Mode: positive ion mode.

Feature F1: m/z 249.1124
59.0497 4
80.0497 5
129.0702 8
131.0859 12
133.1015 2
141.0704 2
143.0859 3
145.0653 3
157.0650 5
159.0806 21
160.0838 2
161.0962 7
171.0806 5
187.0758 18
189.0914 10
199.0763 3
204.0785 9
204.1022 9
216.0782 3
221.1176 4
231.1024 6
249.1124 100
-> Composition C14H17O4+; not identified further. Confidence 1.00. It comes off at 2.8 min.
Fragment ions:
- m/z 59.0497 C3H7O+
- m/z 129.0702 C10H9+
- m/z 131.0859 C10H11+
- m/z 133.1015 C10H13+
- m/z 141.0704 C11H9+
- m/z 143.0859 C11H11+
- m/z 145.0653 C10H9O+
- m/z 157.0650 C11H9O+ loss of C3H8O3
- m/z 159.0806 C11H11O+ loss of C3H6O3
- m/z 161.0962 C11H13O+ loss of C3H4O3
- m/z 171.0806 C12H11O+ loss of C2H6O3
- m/z 187.0758 C12H11O2+ loss of C2H6O2
- m/z 189.0914 C12H13O2+ loss of C2H4O2
- m/z 199.0763 C13H11O2+ loss of CH6O2
- m/z 204.0785 C12H12O3+•
- m/z 216.0782 C13H12O3+•
- m/z 221.1176 C13H17O3+ loss of CO
- m/z 231.1024 C14H15O3+ loss of H2O
- m/z 249.1124 C14H17O4+ (precursor)

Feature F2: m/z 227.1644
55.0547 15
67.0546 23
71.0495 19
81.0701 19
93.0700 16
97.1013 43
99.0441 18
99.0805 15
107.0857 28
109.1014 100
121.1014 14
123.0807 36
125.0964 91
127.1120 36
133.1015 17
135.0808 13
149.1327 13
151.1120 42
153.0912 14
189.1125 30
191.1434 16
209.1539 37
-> Composition C13H23O3+; not identified further. Confidence 1.00. It comes off at 2.9 min.
Fragment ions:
- m/z 55.0547 C4H7+
- m/z 67.0546 C5H7+
- m/z 71.0495 C4H7O+
- m/z 81.0701 C6H9+
- m/z 93.0700 C7H9+
- m/z 97.1013 C7H13+
- m/z 99.0441 C5H7O2+
- m/z 99.0805 C6H11O+
- m/z 107.0857 C8H11+
- m/z 109.1014 C8H13+
- m/z 121.1014 C9H13+
- m/z 123.0807 C8H11O+
- m/z 125.0964 C8H13O+
- m/z 127.1120 C8H15O+
- m/z 133.1015 C10H13+ loss of C3H10O3
- m/z 149.1327 C11H17+ loss of C2H6O3
- m/z 151.1120 C10H15O+ loss of C3H8O2
- m/z 153.0912 C9H13O2+ loss of C4H10O
- m/z 191.1434 C13H19O+ loss of 2 H2O
- m/z 209.1539 C13H21O2+ loss of H2O

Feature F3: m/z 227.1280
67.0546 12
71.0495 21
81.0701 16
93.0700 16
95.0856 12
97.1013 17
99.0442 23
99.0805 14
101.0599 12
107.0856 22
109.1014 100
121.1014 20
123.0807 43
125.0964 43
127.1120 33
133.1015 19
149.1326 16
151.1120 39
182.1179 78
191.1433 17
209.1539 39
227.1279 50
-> Composition C12H19O4+; not identified further. Confidence 1.00. It comes off at 3.0 min.
Fragment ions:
- m/z 67.0546 C5H7+
- m/z 71.0495 C4H7O+
- m/z 81.0701 C6H9+
- m/z 93.0700 C7H9+
- m/z 95.0856 C7H11+
- m/z 97.1013 C7H13+
- m/z 99.0442 C5H7O2+
- m/z 99.0805 C6H11O+
- m/z 101.0599 C5H9O2+
- m/z 107.0856 C8H11+
- m/z 109.1014 C8H13+
- m/z 121.1014 C9H13+
- m/z 123.0807 C8H11O+
- m/z 125.0964 C8H13O+
- m/z 127.1120 C8H15O+
- m/z 133.1015 C10H13+ loss of C2H6O4
- m/z 149.1326 C11H17+ loss of CH2O4
- m/z 151.1120 C10H15O+ loss of C2H4O3
- m/z 227.1279 C12H19O4+ (precursor)

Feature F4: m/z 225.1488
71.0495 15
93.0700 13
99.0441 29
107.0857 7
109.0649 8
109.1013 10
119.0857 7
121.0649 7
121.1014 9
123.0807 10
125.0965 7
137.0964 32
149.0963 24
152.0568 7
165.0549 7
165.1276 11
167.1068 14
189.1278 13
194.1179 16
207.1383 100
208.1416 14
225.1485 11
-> Composition C13H21O3+; not identified further. Confidence 1.00. It comes off at 3.0 min.
Fragment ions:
- m/z 71.0495 C4H7O+
- m/z 93.0700 C7H9+
- m/z 99.0441 C5H7O2+
- m/z 107.0857 C8H11+
- m/z 109.0649 C7H9O+
- m/z 109.1013 C8H13+
- m/z 119.0857 C9H11+
- m/z 121.0649 C8H9O+
- m/z 121.1014 C9H13+
- m/z 123.0807 C8H11O+
- m/z 125.0965 C8H13O+
- m/z 137.0964 C9H13O+ loss of C4H8O2
- m/z 149.0963 C10H13O+ loss of C3H8O2
- m/z 165.1276 C11H17O+ loss of C2H4O2
- m/z 167.1068 C10H15O2+ loss of C3H6O
- m/z 189.1278 C13H17O+ loss of 2 H2O
- m/z 207.1383 C13H19O2+ loss of H2O
- m/z 225.1485 C13H21O3+ (precursor)

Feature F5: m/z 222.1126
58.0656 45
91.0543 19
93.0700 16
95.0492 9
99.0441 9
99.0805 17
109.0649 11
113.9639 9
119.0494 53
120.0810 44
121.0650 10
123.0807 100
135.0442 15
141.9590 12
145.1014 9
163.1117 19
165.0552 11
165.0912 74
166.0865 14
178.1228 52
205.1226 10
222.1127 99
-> Composition C12H16NO3+; not identified further. Confidence 1.00. It comes off at 3.0 min.
Fragment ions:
- m/z 58.0656 C3H8N+
- m/z 91.0543 C7H7+
- m/z 93.0700 C7H9+
- m/z 95.0492 C6H7O+
- m/z 99.0441 C5H7O2+
- m/z 99.0805 C6H11O+
- m/z 109.0649 C7H9O+
- m/z 119.0494 C8H7O+
- m/z 120.0810 C8H10N+
- m/z 121.0650 C8H9O+
- m/z 123.0807 C8H11O+ loss of C4H5NO2
- m/z 135.0442 C8H7O2+ loss of C4H9NO
- m/z 145.1014 C11H13+ loss of CH3NO3
- m/z 163.1117 C11H15O+ loss of CHNO2
- m/z 165.0552 C9H9O3+ loss of C3H7N
- m/z 165.0912 C10H13O2+ loss of C2H3NO
- m/z 166.0865 C9H12NO2+ loss of C3H4O
- m/z 178.1228 C11H16NO+ loss of CO2
- m/z 222.1127 C12H16NO3+ (precursor)

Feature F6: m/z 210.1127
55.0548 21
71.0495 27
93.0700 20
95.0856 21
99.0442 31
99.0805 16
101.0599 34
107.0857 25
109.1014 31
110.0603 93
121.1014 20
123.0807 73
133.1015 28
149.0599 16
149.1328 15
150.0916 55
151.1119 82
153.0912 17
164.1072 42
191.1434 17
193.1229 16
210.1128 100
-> Composition C11H16NO3+; not identified further. Confidence 0.99. It comes off at 2.8 min.
Fragment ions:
- m/z 55.0548 C4H7+
- m/z 71.0495 C4H7O+
- m/z 93.0700 C7H9+
- m/z 95.0856 C7H11+
- m/z 99.0442 C5H7O2+
- m/z 99.0805 C6H11O+
- m/z 101.0599 C5H9O2+
- m/z 107.0857 C8H11+
- m/z 109.1014 C8H13+
- m/z 110.0603 C6H8NO+
- m/z 121.1014 C9H13+ loss of C2H3NO3
- m/z 123.0807 C8H11O+ loss of C3H5NO2
- m/z 133.1015 C10H13+ loss of CH3NO3
- m/z 149.0599 C9H9O2+ loss of C2H7NO
- m/z 150.0916 C9H12NO+ loss of C2H4O2
- m/z 151.1119 C10H15O+ loss of CHNO2
- m/z 153.0912 C9H13O2+ loss of C2H3NO
- m/z 164.1072 C10H14NO+ loss of CH2O2
- m/z 210.1128 C11H16NO3+ (precursor)

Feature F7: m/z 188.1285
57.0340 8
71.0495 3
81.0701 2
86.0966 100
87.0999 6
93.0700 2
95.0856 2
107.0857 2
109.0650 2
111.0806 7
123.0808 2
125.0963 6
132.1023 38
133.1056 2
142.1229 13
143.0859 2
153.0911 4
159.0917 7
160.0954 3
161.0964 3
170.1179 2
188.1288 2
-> Ion C9H18NO3+, likely [M+H]+ of C9H17NO3; structure open. Confidence 0.95. It comes off at 2.8 min.
Fragment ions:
- m/z 57.0340 C3H5O+
- m/z 86.0966 C5H12N+
- m/z 111.0806 C7H11O+ loss of C2H7NO2
- m/z 125.0963 C8H13O+ loss of CH5NO2
- m/z 132.1023 C6H14NO2+ loss of C3H4O
- m/z 142.1229 C8H16NO+ loss of CH2O2
- m/z 153.0911 C9H13O2+ loss of H2O + NH3
- m/z 188.1288 C9H18NO3+ (precursor)
Chance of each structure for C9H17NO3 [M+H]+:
- 4-methyl-2-(propanoylamino)pentanoic acid, CCC(=O)NC(CC(C)C)C(=O)O 21%
- something else 79%

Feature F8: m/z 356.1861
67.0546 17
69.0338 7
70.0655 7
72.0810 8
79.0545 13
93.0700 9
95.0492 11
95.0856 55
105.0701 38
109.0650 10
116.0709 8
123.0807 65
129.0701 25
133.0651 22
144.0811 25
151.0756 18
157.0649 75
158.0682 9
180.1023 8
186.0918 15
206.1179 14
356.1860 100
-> Best ion formula, uncertain: C21H26NO4+. Confidence 0.76. It comes off at 2.7 min.
Fragment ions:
- m/z 67.0546 C5H7+
- m/z 69.0338 C4H5O+
- m/z 70.0655 C4H8N+
- m/z 72.0810 C4H10N+
- m/z 79.0545 C6H7+
- m/z 93.0700 C7H9+
- m/z 95.0492 C6H7O+
- m/z 95.0856 C7H11+
- m/z 105.0701 C8H9+
- m/z 109.0650 C7H9O+
- m/z 116.0709 C5H10NO2+
- m/z 123.0807 C8H11O+
- m/z 129.0701 C10H9+
- m/z 133.0651 C9H9O+
- m/z 144.0811 C10H10N+
- m/z 151.0756 C9H11O2+
- m/z 157.0649 C11H9O+
- m/z 180.1023 C10H14NO2+
- m/z 186.0918 C12H12NO+
- m/z 206.1179 C12H16NO2+
- m/z 356.1860 C21H26NO4+ (precursor)

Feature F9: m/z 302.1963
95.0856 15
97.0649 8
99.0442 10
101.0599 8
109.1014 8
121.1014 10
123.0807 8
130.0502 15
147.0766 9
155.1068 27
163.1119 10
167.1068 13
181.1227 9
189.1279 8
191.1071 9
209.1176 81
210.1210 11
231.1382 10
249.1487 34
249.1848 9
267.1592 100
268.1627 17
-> Ion C15H28NO5+, likely [M+NH4]+ of C15H24O5; structure open. Confidence 0.98. It comes off at 3.0 min.
Fragment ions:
- m/z 95.0856 C7H11+
- m/z 97.0649 C6H9O+
- m/z 99.0442 C5H7O2+
- m/z 101.0599 C5H9O2+
- m/z 109.1014 C8H13+
- m/z 121.1014 C9H13+
- m/z 123.0807 C8H11O+
- m/z 155.1068 C9H15O2+
- m/z 163.1119 C11H15O+
- m/z 167.1068 C10H15O2+
- m/z 181.1227 C11H17O2+
- m/z 189.1279 C13H17O+
- m/z 191.1071 C12H15O2+
- m/z 209.1176 C12H17O3+ loss of C3H11NO2
- m/z 231.1382 C15H19O2+ loss of H9NO3
- m/z 249.1487 C15H21O3+ loss of 2 H2O + NH3
- m/z 267.1592 C15H23O4+ loss of H2O + NH3

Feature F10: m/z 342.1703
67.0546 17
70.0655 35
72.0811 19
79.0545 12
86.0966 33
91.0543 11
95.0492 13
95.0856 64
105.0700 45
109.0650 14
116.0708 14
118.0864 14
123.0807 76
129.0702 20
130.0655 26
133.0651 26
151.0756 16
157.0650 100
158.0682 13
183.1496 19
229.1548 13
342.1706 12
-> Composition C20H24NO4+; not identified further. Confidence 0.99. It comes off at 2.7 min.
Fragment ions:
- m/z 67.0546 C5H7+
- m/z 79.0545 C6H7+
- m/z 91.0543 C7H7+
- m/z 95.0492 C6H7O+
- m/z 95.0856 C7H11+
- m/z 105.0700 C8H9+
- m/z 109.0650 C7H9O+
- m/z 123.0807 C8H11O+
- m/z 129.0702 C10H9+
- m/z 133.0651 C9H9O+
- m/z 151.0756 C9H11O2+
- m/z 157.0650 C11H9O+
- m/z 342.1706 C20H24NO4+ (precursor)

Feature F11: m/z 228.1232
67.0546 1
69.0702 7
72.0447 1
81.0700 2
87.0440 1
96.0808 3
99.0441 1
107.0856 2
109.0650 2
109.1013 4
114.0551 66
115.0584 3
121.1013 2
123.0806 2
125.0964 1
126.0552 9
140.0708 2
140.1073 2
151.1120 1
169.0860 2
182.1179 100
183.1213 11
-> Ion C11H18NO4+, likely [M+H]+ of C11H17NO4; structure open. Confidence 0.97. It comes off at 3.1 min.
Fragment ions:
- m/z 69.0702 C5H9+
- m/z 114.0551 C5H8NO2+
- m/z 126.0552 C6H8NO2+
- m/z 182.1179 C10H16NO2+ loss of CH2O2
Chance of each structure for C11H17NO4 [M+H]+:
- 2-(2,6-dioxopiperidin-1-yl)-4-methylpentanoic acid, CC(C)CC(C(=O)O)N1C(=O)CCCC1=O 14%
- 2-(2,6-dioxopiperidin-1-yl)-3-methylpentanoic acid, CCC(C)C(C(=O)O)N1C(=O)CCCC1=O 14%
- 2-(2,6-dioxopiperidin-1-yl)hexanoic acid, CCCCC(C(=O)O)N1C(=O)CCCC1=O 8%
- something else 64%

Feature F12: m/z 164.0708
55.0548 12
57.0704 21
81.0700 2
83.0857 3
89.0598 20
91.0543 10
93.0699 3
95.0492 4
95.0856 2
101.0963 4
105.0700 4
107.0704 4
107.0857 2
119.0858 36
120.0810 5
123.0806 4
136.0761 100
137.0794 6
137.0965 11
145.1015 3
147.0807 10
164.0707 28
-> Composition C9H10NO2+; not identified further. Confidence 1.00. It comes off at 2.7 min.
Fragment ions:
- m/z 55.0548 C4H7+
- m/z 91.0543 C7H7+ loss of C2H3NO2
- m/z 120.0810 C8H10N+ loss of CO2
- m/z 136.0761 C8H10NO+ loss of CO
- m/z 164.0707 C9H10NO2+ (precursor)
Chance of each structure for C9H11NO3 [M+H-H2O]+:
- Tyrosine, NC(Cc1ccc(O)cc1)C(=O)O 15%
- something else 85%

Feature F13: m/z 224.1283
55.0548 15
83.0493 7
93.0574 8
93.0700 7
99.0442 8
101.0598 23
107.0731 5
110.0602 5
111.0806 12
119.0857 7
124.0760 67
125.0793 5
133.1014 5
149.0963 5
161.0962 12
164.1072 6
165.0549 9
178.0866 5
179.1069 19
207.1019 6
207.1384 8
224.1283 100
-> Composition C12H18NO3+; not identified further. Confidence 0.99. It comes off at 2.8 min.
Fragment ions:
- m/z 55.0548 C4H7+
- m/z 83.0493 C5H7O+
- m/z 93.0574 C6H7N+•
- m/z 93.0700 C7H9+
- m/z 99.0442 C5H7O2+
- m/z 101.0598 C5H9O2+
- m/z 110.0602 C6H8NO+
- m/z 111.0806 C7H11O+
- m/z 119.0857 C9H11+
- m/z 124.0760 C7H10NO+
- m/z 133.1014 C10H13+ loss of C2H5NO3
- m/z 149.0963 C10H13O+ loss of C2H5NO2
- m/z 161.0962 C11H13O+ loss of CH5NO2
- m/z 164.1072 C10H14NO+ loss of C2H4O2
- m/z 165.0549 C9H9O3+ loss of C3H9N
- m/z 178.0866 C10H12NO2+ loss of C2H6O
- m/z 179.1069 C11H15O2+ loss of CH3NO
- m/z 207.1019 C12H15O3+ loss of NH3
- m/z 224.1283 C12H18NO3+ (precursor)

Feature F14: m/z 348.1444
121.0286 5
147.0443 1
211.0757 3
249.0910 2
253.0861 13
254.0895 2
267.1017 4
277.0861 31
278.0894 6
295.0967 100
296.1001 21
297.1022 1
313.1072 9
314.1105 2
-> Composition C18H22NO6+; not identified further. Confidence 0.99. It comes off at 3.0 min.
Fragment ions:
- m/z 121.0286 C7H5O2+
- m/z 253.0861 C16H13O3+ loss of C2H9NO3
- m/z 267.1017 C17H15O3+ loss of CH7NO3
- m/z 277.0861 C18H13O3+ loss of H9NO3
- m/z 295.0967 C18H15O4+ loss of 2 H2O + NH3
- m/z 313.1072 C18H17O5+ loss of H2O + NH3

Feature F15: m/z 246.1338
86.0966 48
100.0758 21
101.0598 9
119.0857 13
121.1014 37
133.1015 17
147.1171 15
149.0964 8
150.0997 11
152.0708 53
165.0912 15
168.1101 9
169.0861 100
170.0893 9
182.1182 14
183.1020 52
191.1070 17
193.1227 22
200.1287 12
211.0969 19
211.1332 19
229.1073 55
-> Composition C11H20NO5+; not identified further. Confidence 1.00. It comes off at 2.7 min.
Fragment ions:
- m/z 101.0598 C5H9O2+
- m/z 119.0857 C9H11+
- m/z 121.1014 C9H13+
- m/z 133.1015 C10H13+
- m/z 149.0964 C10H13O+ loss of CH7NO4
- m/z 152.0708 C8H10NO2+ loss of C3H10O3
- m/z 165.0912 C10H13O2+ loss of CH7NO3
- m/z 169.0861 C9H13O3+ loss of C2H7NO2
- m/z 182.1182 C10H16NO2+ loss of CH2O2 + H2O
- m/z 183.1020 C10H15O3+ loss of CH5NO2
- m/z 200.1287 C10H18NO3+ loss of CH2O2
- m/z 211.0969 C11H15O4+ loss of H2O + NH3
- m/z 229.1073 C11H17O5+ loss of NH3

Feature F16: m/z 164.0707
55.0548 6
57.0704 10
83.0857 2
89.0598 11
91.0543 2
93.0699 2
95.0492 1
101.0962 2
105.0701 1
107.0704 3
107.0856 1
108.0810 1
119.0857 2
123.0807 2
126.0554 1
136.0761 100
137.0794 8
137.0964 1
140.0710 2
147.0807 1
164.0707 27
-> Composition C9H10NO2+; not identified further. Confidence 0.95. It comes off at 2.9 min.
Fragment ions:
- m/z 55.0548 C4H7+
- m/z 136.0761 C8H10NO+ loss of CO
- m/z 164.0707 C9H10NO2+ (precursor)

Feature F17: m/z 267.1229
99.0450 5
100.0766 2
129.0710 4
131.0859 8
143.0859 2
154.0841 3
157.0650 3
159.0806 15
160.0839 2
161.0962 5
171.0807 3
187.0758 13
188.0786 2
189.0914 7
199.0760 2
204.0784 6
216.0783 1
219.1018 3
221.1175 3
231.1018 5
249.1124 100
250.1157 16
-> Ion C14H19O5+, likely [M+H]+ of C14H18O5; structure open. Confidence 0.94. It comes off at 2.8 min.
Fragment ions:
- m/z 99.0450 C5H7O2+
- m/z 129.0710 C10H9+
- m/z 131.0859 C10H11+
- m/z 159.0806 C11H11O+
- m/z 161.0962 C11H13O+
- m/z 187.0758 C12H11O2+ loss of C2H8O3
- m/z 189.0914 C12H13O2+ loss of C2H6O3
- m/z 231.1018 C14H15O3+ loss of 2 H2O
- m/z 249.1124 C14H17O4+ loss of H2O

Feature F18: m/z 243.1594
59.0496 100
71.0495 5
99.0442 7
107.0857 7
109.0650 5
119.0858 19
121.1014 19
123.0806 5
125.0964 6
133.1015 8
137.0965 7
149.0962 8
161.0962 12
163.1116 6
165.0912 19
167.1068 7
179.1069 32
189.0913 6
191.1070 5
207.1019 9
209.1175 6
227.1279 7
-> Composition C13H23O4+; not identified further. Confidence 0.96. It comes off at 2.7 min.
Fragment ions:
- m/z 59.0496 C3H7O+
- m/z 71.0495 C4H7O+
- m/z 99.0442 C5H7O2+
- m/z 107.0857 C8H11+
- m/z 109.0650 C7H9O+
- m/z 119.0858 C9H11+
- m/z 121.1014 C9H13+
- m/z 123.0806 C8H11O+
- m/z 125.0964 C8H13O+
- m/z 133.1015 C10H13+
- m/z 137.0965 C9H13O+
- m/z 149.0962 C10H13O+ loss of C3H10O3
- m/z 161.0962 C11H13O+ loss of C2H10O3
- m/z 163.1116 C11H15O+ loss of C2H8O3
- m/z 165.0912 C10H13O2+ loss of C3H10O2
- m/z 167.1068 C10H15O2+ loss of C3H8O2
- m/z 179.1069 C11H15O2+ loss of C2H8O2
- m/z 191.1070 C12H15O2+ loss of CH8O2
- m/z 209.1175 C12H17O3+ loss of CH6O
- m/z 227.1279 C12H19O4+ loss of CH4

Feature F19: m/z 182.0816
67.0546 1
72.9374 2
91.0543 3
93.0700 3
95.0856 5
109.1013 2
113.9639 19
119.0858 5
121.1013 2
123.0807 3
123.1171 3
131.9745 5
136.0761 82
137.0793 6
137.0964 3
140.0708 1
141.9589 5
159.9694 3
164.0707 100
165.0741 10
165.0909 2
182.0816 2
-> Ion C9H12NO3+, likely [M+H]+ of C9H11NO3; structure open. Confidence 0.90. It comes off at 2.9 min.
Fragment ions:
- m/z 95.0856 C7H11+ loss of C2HNO3
- m/z 136.0761 C8H10NO+ loss of CH2O2
- m/z 164.0707 C9H10NO2+ loss of H2O
- m/z 182.0816 C9H12NO3+ (precursor)

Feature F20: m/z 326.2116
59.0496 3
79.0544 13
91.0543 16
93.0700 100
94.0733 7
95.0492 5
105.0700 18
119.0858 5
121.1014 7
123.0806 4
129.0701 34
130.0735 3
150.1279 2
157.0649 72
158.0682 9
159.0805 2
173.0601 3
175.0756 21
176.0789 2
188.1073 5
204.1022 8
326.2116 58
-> Composition C21H28NO2+; not identified further. Confidence 1.00. It comes off at 3.3 min.
Fragment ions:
- m/z 79.0544 C6H7+
- m/z 91.0543 C7H7+
- m/z 93.0700 C7H9+
- m/z 95.0492 C6H7O+
- m/z 105.0700 C8H9+
- m/z 119.0858 C9H11+
- m/z 121.1014 C9H13+
- m/z 129.0701 C10H9+
- m/z 157.0649 C11H9O+
- m/z 175.0756 C11H11O2+
- m/z 188.1073 C12H14NO+
- m/z 204.1022 C12H14NO2+
- m/z 326.2116 C21H28NO2+ (precursor)

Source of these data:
Species: Homo sapiens
Mass spectrometer: Q Exactive
Study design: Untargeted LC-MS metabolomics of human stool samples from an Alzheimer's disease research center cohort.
Material: stool
Title: U19 Stanford ADRC Samples
Repository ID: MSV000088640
